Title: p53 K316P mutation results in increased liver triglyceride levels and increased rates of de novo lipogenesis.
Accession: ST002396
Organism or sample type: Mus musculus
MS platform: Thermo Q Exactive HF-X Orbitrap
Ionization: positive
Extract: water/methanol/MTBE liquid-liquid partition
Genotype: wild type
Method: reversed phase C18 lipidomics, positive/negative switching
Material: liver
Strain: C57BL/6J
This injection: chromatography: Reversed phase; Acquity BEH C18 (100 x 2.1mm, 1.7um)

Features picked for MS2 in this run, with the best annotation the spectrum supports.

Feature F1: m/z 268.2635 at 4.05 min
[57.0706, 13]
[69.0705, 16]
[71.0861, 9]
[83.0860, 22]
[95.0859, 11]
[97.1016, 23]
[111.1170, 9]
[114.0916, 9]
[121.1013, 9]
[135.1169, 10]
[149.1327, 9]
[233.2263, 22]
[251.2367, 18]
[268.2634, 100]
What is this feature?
Level 3: related to FA 18:1 amide, with -CH2 (-14.0157 Da). Likely C17H33NO, observed as [M+H]+. Most simply one CH2 fewer (demethylated form or lower homolog), position undetermined.
Peaks: 57.0706 = C4H9+; 69.0705 = C5H9+; 71.0861 = C5H11+; 83.0860 = C6H11+; 95.0859 = C7H11+; 97.1016 = C7H13+; 111.1170 = C8H15+; 114.0916 = C6H12NO+; 121.1013 = C9H13+; 135.1169 = C10H15+; 233.2263 = C17H29+ (loss of H2O + NH3); 251.2367 = C17H31O+ (loss of NH3); 268.2634 = C17H34NO+ precursor

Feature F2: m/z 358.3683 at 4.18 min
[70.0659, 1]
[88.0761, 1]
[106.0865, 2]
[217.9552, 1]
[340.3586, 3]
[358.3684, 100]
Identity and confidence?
The ion is C22H48NO2+. Confidence 1.00.
Peaks: 340.3586 = C22H46NO+ (loss of H2O); 358.3684 = C22H48NO2+ precursor

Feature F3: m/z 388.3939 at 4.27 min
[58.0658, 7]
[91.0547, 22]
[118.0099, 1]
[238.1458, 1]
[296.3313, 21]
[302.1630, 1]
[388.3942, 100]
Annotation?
The ion is C27H50N+. Confidence 1.00.
Peaks: 58.0658 = C3H8N+; 91.0547 = C7H7+; 296.3313 = C20H42N+ (loss of C7H8); 388.3942 = C27H50N+ precursor

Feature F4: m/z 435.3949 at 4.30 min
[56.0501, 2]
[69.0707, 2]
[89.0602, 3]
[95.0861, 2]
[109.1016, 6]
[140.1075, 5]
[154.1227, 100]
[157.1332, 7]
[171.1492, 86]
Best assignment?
The ion is C27H51N2O2+. Confidence 1.00.
Peaks: 109.1016 = C8H13+; 140.1075 = C8H14NO+; 154.1227 = C9H16NO+; 157.1332 = C8H17N2O+; 171.1492 = C9H19N2O+

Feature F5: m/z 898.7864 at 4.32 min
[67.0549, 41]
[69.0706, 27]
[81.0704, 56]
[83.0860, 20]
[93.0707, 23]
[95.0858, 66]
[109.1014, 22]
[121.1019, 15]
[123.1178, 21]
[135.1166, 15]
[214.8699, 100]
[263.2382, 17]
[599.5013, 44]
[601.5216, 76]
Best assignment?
triacylglycerol; TG 54:5; C57H100O6; [M+NH4]+.
Peaks: 67.0549 = C5H7+; 69.0706 = C5H9+; 81.0704 = C6H9+; 83.0860 = C6H11+; 93.0707 = C7H9+; 95.0858 = C7H11+; 109.1014 = C8H13+; 121.1019 = C9H13+; 123.1178 = C9H15+; 135.1166 = C10H15+; 263.2382 = C18H31O+; 601.5216 = C39H69O4+

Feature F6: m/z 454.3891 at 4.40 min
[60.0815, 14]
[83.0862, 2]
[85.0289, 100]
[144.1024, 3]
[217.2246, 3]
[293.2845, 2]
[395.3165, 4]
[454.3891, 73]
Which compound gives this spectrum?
Level 3: CAR 20:1 | C27H51NO4 | [M+H]+.
Peaks: 60.0815 = C3H10N+; 85.0289 = C4H5O2+; 454.3891 = C27H52NO4+ precursor

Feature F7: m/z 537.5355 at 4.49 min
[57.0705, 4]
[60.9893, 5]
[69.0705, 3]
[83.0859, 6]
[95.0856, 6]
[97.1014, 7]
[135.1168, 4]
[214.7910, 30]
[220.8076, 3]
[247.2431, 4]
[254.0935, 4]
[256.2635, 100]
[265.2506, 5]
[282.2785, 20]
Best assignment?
The ion is C34H69N2O2+. Confidence 0.96.
Peaks: 57.0705 = C4H9+; 83.0859 = C6H11+; 95.0856 = C7H11+; 97.1014 = C7H13+; 247.2431 = C18H31+; 256.2635 = C16H34NO+

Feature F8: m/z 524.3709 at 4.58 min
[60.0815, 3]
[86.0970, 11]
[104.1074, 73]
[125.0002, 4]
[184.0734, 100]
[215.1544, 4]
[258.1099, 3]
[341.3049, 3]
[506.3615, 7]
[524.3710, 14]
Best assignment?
lysophosphatidylcholine; LPC 18:0; C26H54NO7P; [M+H]+. The spectrum gives chain length, not branching or attachment site.
Peaks: 86.0970 = C5H12N+; 104.1074 = C5H14NO+; 184.0734 = C5H15NO4P+; 506.3615 = C26H53NO6P+ (loss of H2O); 524.3710 = C26H55NO7P+ precursor

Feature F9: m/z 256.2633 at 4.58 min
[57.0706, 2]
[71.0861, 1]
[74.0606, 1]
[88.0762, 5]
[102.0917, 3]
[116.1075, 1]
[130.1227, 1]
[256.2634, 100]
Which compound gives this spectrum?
Neutral formula C16H33NO ([M+H]+); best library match Palmitamide, SMILES CCCCCCCCCCCCCCCC(N)=O. Shorthand FA 16:0 amide. Chain isomers are possible.
Peaks: 57.0706 = C4H9+; 71.0861 = C5H11+; 74.0606 = C3H8NO+; 88.0762 = C4H10NO+; 102.0917 = C5H12NO+; 116.1075 = C6H14NO+; 130.1227 = C7H16NO+; 256.2634 = C16H34NO+ precursor

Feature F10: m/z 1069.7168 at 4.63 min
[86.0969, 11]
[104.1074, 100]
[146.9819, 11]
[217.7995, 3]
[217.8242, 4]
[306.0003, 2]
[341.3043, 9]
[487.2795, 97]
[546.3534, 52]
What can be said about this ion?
The ion is C52H108N2NaO14P2+. Likely class: Glycerophospholipids. Confidence 0.99.
Peaks: 86.0969 = C5H12N+; 104.1074 = C5H14NO+; 146.9819 = C2H5NaO4P+

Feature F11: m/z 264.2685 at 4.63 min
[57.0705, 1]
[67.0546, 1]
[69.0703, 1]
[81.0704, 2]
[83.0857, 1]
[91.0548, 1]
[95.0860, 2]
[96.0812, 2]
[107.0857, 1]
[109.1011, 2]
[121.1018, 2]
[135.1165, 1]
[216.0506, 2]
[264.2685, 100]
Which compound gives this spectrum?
The ion is C18H34N+. May be an in-source fragment. Confidence 0.99.
Peaks: 57.0705 = C4H9+; 67.0546 = C5H7+; 69.0703 = C5H9+; 81.0704 = C6H9+; 83.0857 = C6H11+; 91.0548 = C7H7+; 95.0860 = C7H11+; 96.0812 = C6H10N+; 107.0857 = C8H11+; 109.1011 = C8H13+; 121.1018 = C9H13+; 135.1165 = C10H15+; 264.2685 = C18H34N+ precursor

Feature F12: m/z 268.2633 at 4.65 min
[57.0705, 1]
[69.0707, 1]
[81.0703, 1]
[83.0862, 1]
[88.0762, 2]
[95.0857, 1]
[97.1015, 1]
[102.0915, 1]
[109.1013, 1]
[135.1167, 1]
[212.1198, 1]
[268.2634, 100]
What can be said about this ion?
The ion is C17H34NO+. Confidence 0.97.
Peaks: 57.0705 = C4H9+; 69.0707 = C5H9+; 81.0703 = C6H9+; 83.0862 = C6H11+; 88.0762 = C4H10NO+; 95.0857 = C7H11+; 97.1015 = C7H13+; 102.0915 = C5H12NO+; 109.1013 = C8H13+; 135.1167 = C10H15+; 268.2634 = C17H34NO+ precursor

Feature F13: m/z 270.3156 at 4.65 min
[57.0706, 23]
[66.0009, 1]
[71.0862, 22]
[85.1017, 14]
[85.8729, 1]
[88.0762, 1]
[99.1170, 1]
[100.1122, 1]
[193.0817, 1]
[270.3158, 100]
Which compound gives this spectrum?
The ion is C18H40N+. Likely class: Organonitrogen compounds. Confidence 1.00.
Peaks: 57.0706 = C4H9+; 71.0862 = C5H11+; 85.1017 = C6H13+; 270.3158 = C18H40N+ precursor

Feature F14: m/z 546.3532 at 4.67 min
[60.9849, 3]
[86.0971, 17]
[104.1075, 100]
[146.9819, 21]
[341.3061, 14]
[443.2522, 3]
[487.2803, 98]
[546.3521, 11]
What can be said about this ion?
LPC 18:0, C26H54NO7P, [M+Na]+ (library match). May be an in-source fragment of F10.
Peaks: 86.0971 = C5H12N+; 104.1075 = C5H14NO+; 146.9819 = C2H5NaO4P+; 341.3061 = C21H41O3+; 487.2803 = C23H45NaO7P+ (loss of C3H9N); 546.3521 = C26H54NNaO7P+ precursor

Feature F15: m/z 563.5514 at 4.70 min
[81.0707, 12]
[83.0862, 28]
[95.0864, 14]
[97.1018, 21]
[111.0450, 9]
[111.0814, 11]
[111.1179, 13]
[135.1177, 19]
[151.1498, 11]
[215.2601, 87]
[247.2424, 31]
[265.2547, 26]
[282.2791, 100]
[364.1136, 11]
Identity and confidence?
The ion is C36H71N2O2+. Confidence 0.95.
Peaks: 81.0707 = C6H9+; 83.0862 = C6H11+; 95.0864 = C7H11+; 97.1018 = C7H13+; 111.0450 = C6H7O2+; 111.0814 = C7H11O+; 111.1179 = C8H15+; 135.1177 = C10H15+; 247.2424 = C18H31+; 265.2547 = C18H33O+; 282.2791 = C18H36NO+

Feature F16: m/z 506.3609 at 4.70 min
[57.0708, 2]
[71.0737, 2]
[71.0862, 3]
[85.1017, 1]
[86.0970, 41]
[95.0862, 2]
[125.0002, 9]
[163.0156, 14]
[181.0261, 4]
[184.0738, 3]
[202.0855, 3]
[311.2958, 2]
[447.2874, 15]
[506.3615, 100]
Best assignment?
The ion is C26H53NO6P+. Likely class: Glycerophospholipids. Confidence 1.00.
Peaks: 57.0708 = C4H9+; 71.0862 = C5H11+; 86.0970 = C5H12N+; 95.0862 = C7H11+; 125.0002 = C2H6O4P+; 163.0156 = C5H8O4P+; 181.0261 = C5H10O5P+; 184.0738 = C5H15NO4P+; 202.0855 = C5H17NO5P+; 311.2958 = C20H39O2+; 447.2874 = C23H44O6P+ (loss of C3H9N); 506.3615 = C26H53NO6P+ precursor

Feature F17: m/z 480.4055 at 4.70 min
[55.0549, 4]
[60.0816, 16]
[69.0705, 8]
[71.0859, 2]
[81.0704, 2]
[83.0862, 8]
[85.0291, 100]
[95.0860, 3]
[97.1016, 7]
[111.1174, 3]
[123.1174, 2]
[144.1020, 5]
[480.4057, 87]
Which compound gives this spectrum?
The ion is C29H54NO4+. Confidence 1.00.
Peaks: 60.0816 = C3H10N+; 69.0705 = C5H9+; 83.0862 = C6H11+; 85.0291 = C4H5O2+; 97.1016 = C7H13+; 144.1020 = C7H14NO2+; 480.4057 = C29H54NO4+ precursor

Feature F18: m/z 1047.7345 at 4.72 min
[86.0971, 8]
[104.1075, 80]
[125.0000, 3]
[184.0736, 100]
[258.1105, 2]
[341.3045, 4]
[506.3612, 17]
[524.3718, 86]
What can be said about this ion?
The ion is C52H109N2O14P2+. Likely class: Glycerophospholipids. Confidence 0.99.
Peaks: 86.0971 = C5H12N+; 104.1075 = C5H14NO+; 184.0736 = C5H15NO4P+; 506.3612 = C26H53NO6P+

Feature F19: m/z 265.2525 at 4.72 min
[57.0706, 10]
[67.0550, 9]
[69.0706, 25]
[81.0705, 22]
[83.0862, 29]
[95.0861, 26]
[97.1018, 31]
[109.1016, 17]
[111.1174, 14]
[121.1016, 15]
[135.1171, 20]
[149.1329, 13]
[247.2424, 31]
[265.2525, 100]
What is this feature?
The ion is C18H33O+. Likely class: Fatty Acyls. May be an in-source fragment. Confidence 1.00.
Peaks: 57.0706 = C4H9+; 67.0550 = C5H7+; 69.0706 = C5H9+; 81.0705 = C6H9+; 83.0862 = C6H11+; 95.0861 = C7H11+; 97.1018 = C7H13+; 109.1016 = C8H13+; 111.1174 = C8H15+; 121.1016 = C9H13+; 135.1171 = C10H15+; 149.1329 = C11H17+; 247.2424 = C18H31+ (loss of H2O); 265.2525 = C18H33O+ precursor

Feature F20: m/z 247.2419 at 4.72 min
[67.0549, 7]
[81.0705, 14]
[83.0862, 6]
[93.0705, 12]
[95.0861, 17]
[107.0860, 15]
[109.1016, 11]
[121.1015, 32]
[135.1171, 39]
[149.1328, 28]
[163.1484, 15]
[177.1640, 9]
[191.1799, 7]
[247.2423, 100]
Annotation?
The ion is C18H31+. May be an in-source fragment. Confidence 1.00.
Peaks: 67.0549 = C5H7+; 81.0705 = C6H9+; 83.0862 = C6H11+; 93.0705 = C7H9+; 95.0861 = C7H11+; 107.0860 = C8H11+; 109.1016 = C8H13+; 121.1015 = C9H13+; 135.1171 = C10H15+; 149.1328 = C11H17+ (loss of C7H14); 163.1484 = C12H19+ (loss of C6H12); 177.1640 = C13H21+ (loss of C5H10); 191.1799 = C14H23+ (loss of C4H8); 247.2423 = C18H31+ precursor

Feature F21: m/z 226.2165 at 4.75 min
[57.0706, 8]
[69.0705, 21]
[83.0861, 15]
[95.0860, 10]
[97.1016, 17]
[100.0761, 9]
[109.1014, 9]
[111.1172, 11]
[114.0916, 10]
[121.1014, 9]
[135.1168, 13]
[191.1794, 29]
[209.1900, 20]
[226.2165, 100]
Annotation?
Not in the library, but it fragments like FA 18:1 amide offset by -56.0626 = -C4H8. Ion C14H28NO+, neutral C14H27NO. Reads as C4H8 fewer (shorter chain).
Peaks: 57.0706 = C4H9+; 69.0705 = C5H9+; 83.0861 = C6H11+; 95.0860 = C7H11+; 97.1016 = C7H13+; 100.0761 = C5H10NO+; 109.1014 = C8H13+; 111.1172 = C8H15+; 114.0916 = C6H12NO+; 121.1014 = C9H13+; 191.1794 = C14H23+ (loss of H2O + NH3); 209.1900 = C14H25O+ (loss of NH3); 226.2165 = C14H28NO+ precursor

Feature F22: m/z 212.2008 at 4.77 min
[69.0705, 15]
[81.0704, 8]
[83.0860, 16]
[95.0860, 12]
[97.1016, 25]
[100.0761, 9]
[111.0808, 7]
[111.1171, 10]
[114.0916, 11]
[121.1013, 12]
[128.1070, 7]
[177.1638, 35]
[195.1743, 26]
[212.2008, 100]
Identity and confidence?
The ion is C13H26NO+. Confidence 1.00.
Peaks: 69.0705 = C5H9+; 81.0704 = C6H9+; 83.0860 = C6H11+; 95.0860 = C7H11+; 97.1016 = C7H13+; 100.0761 = C5H10NO+; 111.0808 = C7H11O+; 111.1171 = C8H15+; 114.0916 = C6H12NO+ (loss of C7H14); 128.1070 = C7H14NO+ (loss of C6H12); 177.1638 = C13H21+ (loss of H2O + NH3); 195.1743 = C13H23O+ (loss of NH3); 212.2008 = C13H26NO+ precursor

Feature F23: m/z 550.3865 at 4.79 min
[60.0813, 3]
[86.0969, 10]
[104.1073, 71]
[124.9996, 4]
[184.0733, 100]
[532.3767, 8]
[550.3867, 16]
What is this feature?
[M+H]+ of LPC 20:1, C28H56NO7P (rule-based lipid annotation). Double-bond position and branching are not determined.
Peaks: 86.0969 = C5H12N+; 104.1073 = C5H14NO+; 184.0733 = C5H15NO4P+; 532.3767 = C28H55NO6P+ (loss of H2O); 550.3867 = C28H57NO7P+ precursor

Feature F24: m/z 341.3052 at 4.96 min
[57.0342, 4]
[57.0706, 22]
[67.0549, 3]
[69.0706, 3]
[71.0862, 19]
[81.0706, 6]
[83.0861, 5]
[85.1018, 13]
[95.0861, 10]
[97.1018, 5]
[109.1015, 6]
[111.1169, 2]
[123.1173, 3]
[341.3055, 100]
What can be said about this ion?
The ion is C21H41O3+. Likely class: Glycerolipids. Confidence 1.00.
Peaks: 57.0342 = C3H5O+; 57.0706 = C4H9+; 67.0549 = C5H7+; 69.0706 = C5H9+; 71.0862 = C5H11+; 81.0706 = C6H9+; 83.0861 = C6H11+; 85.1018 = C6H13+; 95.0861 = C7H11+; 97.1018 = C7H13+; 109.1015 = C8H13+; 111.1169 = C8H15+; 123.1173 = C9H15+; 341.3055 = C21H41O3+ precursor

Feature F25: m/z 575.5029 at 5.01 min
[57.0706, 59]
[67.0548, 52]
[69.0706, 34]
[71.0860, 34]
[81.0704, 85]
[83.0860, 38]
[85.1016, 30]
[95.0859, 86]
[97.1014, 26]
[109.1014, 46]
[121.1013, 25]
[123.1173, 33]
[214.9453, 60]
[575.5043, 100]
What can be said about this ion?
Ion C37H67O4+, likely [M+H-H2O]+ of C37H68O5; structure open. Confidence 0.93.
Peaks: 57.0706 = C4H9+; 67.0548 = C5H7+; 69.0706 = C5H9+; 71.0860 = C5H11+; 81.0704 = C6H9+; 83.0860 = C6H11+; 85.1016 = C6H13+; 95.0859 = C7H11+; 97.1014 = C7H13+; 109.1014 = C8H13+; 121.1013 = C9H13+; 123.1173 = C9H15+; 575.5043 = C37H67O4+ precursor

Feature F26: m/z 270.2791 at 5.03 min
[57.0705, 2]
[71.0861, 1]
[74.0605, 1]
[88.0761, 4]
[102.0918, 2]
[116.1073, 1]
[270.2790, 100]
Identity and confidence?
The ion is C17H36NO+. Confidence 1.00.
Peaks: 57.0705 = C4H9+; 71.0861 = C5H11+; 74.0605 = C3H8NO+; 88.0761 = C4H10NO+; 102.0918 = C5H12NO+; 116.1073 = C6H14NO+; 270.2790 = C17H36NO+ precursor

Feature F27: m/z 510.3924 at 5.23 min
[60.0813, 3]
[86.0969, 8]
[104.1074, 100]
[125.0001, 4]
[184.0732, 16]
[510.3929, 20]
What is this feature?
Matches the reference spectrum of LPC O-18:0: C26H56NO6P, ion [M+H]+.
Peaks: 60.0813 = C3H10N+; 86.0969 = C5H12N+; 104.1074 = C5H14NO+; 125.0001 = C2H6O4P+; 184.0732 = C5H15NO4P+; 510.3929 = C26H57NO6P+ precursor

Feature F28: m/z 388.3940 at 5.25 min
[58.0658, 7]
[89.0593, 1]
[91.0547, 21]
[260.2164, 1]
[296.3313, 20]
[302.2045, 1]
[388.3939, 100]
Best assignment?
The ion is C27H50N+. Confidence 1.00.
Peaks: 58.0658 = C3H8N+; 91.0547 = C7H7+; 296.3313 = C20H42N+ (loss of C7H8); 388.3939 = C27H50N+ precursor

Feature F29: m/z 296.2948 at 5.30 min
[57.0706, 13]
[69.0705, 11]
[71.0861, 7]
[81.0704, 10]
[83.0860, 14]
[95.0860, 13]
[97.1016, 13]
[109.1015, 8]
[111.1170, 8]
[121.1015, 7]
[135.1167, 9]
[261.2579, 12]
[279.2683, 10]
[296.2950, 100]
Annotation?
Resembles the [M+H]+ spectrum of FA 22:1 amide (m/z 338.3417); the precursor differs by -C3H6. Formula C19H37NO, [M+H]+. Likely change: C3H6 fewer (shorter chain).
Peaks: 57.0706 = C4H9+; 69.0705 = C5H9+; 71.0861 = C5H11+; 81.0704 = C6H9+; 83.0860 = C6H11+; 95.0860 = C7H11+; 97.1016 = C7H13+; 109.1015 = C8H13+; 111.1170 = C8H15+; 121.1015 = C9H13+; 135.1167 = C10H15+; 261.2579 = C19H33+ (loss of H2O + NH3); 279.2683 = C19H35O+ (loss of NH3); 296.2950 = C19H38NO+ precursor

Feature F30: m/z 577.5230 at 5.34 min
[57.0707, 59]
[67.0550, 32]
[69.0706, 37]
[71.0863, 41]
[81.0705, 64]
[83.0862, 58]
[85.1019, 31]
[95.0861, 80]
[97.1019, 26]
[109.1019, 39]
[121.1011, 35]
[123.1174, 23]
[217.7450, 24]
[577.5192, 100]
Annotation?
Ion formula probably C37H69O4+.
Peaks: 57.0707 = C4H9+; 67.0550 = C5H7+; 69.0706 = C5H9+; 71.0863 = C5H11+; 81.0705 = C6H9+; 83.0862 = C6H11+; 85.1019 = C6H13+; 95.0861 = C7H11+; 97.1019 = C7H13+; 109.1019 = C8H13+; 121.1011 = C9H13+; 123.1174 = C9H15+; 577.5192 = C37H69O4+ precursor

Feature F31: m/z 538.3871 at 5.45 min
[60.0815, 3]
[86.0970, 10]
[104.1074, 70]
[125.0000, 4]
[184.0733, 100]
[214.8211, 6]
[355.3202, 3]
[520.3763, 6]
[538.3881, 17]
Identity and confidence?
Fragments are those of a lysophosphatidylcholine. Mass fits LPC 19:0, C27H56NO7P, as [M+H]+.
Peaks: 86.0970 = C5H12N+; 104.1074 = C5H14NO+; 184.0733 = C5H15NO4P+; 520.3763 = C27H55NO6P+ (loss of H2O); 538.3881 = C27H57NO7P+ precursor

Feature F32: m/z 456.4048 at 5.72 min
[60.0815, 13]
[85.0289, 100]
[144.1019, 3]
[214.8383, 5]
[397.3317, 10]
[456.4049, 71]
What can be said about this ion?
[M+H]+ of CAR 20:0, C27H53NO4 (rule-based lipid annotation).
Peaks: 60.0815 = C3H10N+; 85.0289 = C4H5O2+; 397.3317 = C24H45O4+ (loss of C3H9N); 456.4049 = C27H54NO4+ precursor

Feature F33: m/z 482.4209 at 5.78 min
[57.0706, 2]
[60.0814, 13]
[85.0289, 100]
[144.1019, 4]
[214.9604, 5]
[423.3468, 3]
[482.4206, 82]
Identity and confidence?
[M+H]+ of CAR 22:1, C29H55NO4 (rule-based lipid annotation). The chain is known only by its carbons and double bonds.
Peaks: 60.0814 = C3H10N+; 85.0289 = C4H5O2+; 482.4206 = C29H56NO4+ precursor
